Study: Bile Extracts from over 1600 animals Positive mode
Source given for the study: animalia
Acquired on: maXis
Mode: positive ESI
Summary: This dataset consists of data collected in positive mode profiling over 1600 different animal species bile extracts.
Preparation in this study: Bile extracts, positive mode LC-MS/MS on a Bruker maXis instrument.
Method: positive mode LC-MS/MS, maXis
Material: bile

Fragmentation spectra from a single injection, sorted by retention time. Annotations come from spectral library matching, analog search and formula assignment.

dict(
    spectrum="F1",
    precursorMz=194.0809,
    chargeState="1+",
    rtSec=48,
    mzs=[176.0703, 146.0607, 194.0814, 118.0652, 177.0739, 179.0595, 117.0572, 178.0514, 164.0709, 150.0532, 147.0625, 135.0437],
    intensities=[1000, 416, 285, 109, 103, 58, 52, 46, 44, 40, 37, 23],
    ion=["C10H10NO2+ (H2O lost)", "C9H8NO+ (CH4O2 lost)", "C10H12NO3+ (precursor)", "C8H8N+ (C2H4O3 lost)", "", "", "", "C9H8NO3+ (CH4 lost)", "C9H10NO2+ (CH2O lost)", "", "", ""]
)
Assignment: C10H12NO3+; most likely C10H11NO3 as [M+H]+. No structure assigned.
Possible structures for C10H11NO3 [M+H]+ (probability): 5,6,7,8-tetrahydro-[1,3]dioxolo[4,5-g]quinolin-7-ol, OC1CNc2cc3c(cc2C1)OCO3 (0.10); 5,6,7,8-tetrahydro-[1,3]dioxolo[4,5-g]quinolin-6-ol, OC1CCc2cc3c(cc2N1)OCO3 (0.05); CN1CC(O)c2cc3c(cc21)OCO3 (in silico) (0.03); other (0.82)

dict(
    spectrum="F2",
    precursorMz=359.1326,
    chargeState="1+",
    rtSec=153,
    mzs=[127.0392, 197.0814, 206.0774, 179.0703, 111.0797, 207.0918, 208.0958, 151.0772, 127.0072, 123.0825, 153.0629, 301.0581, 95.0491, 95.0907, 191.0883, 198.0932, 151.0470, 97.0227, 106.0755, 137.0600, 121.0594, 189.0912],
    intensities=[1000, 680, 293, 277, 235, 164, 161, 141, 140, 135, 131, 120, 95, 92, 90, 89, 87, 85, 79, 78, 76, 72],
    ion=["C6H7O3+", "C10H13O4+ (C6H10O5 lost)", "", "C10H11O3+ (C6H12O6 lost)", "C7H11O+", "", "", "C9H11O2+", "", "", "", "C12H13O9+ (C4H10 lost)", "C6H7O+", "", "", "", "", "", "", "C8H9O2+", "", "C12H13O2+ (C4H10O7 lost)"]
)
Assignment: C16H23O9+; most likely C16H22O9 as [M+H]+. No structure assigned.
Possible structures for C16H22O9 [M+H]+ (probability): sweroside, C=CC1C(OC2OC(CO)C(O)C(O)C2O)OC=C2C(=O)OCCC21 (0.28); other (0.72)

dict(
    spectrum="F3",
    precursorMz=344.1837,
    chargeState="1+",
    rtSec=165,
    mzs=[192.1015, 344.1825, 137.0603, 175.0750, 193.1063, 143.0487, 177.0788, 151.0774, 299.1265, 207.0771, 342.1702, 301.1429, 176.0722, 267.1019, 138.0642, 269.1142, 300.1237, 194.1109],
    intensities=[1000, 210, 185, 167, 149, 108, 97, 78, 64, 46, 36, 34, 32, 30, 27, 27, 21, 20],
    ion=["C11H14NO2+ (C9H12O2 lost)", "C20H26NO4+ (precursor)", "C8H9O2+", "C11H11O2+ (C9H15NO2 lost)", "", "C10H7O+", "", "", "C18H19O4+ (C2H7N lost)", "", "", "", "", "", "", "", "", ""]
)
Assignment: The ion is C20H26NO4+. Class: Isoquinolines and derivatives.

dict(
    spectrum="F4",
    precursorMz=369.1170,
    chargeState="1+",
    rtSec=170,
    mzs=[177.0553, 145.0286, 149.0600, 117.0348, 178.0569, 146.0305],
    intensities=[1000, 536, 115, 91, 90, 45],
    ion=["C10H9O3+ (C7H12O6 lost)", "C9H5O2+", "C9H9O2+", "C8H5O+", "", ""]
)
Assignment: C17H20O9, seen as [M+H]+. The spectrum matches 4-Feruloylquinic acid, COc1cc(C=CC(=O)OC2C(O)CC(O)(C(=O)O)CC2O)ccc1O (MSI level 2). Ambiguous: 3-O-Feruloylquinic acid (COc1cc(C=CC(=O)OC2CC(O)(C(=O)O)CC(O)C2O)ccc1O) fits too. Belongs to Organic oxygen compounds / Organooxygen compounds.

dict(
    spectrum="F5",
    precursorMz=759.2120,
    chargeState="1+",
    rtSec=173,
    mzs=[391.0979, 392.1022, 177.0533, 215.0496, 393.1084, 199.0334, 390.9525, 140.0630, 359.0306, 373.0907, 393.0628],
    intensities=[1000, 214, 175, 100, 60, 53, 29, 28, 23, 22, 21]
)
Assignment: The ion is C34H40NaO18+.
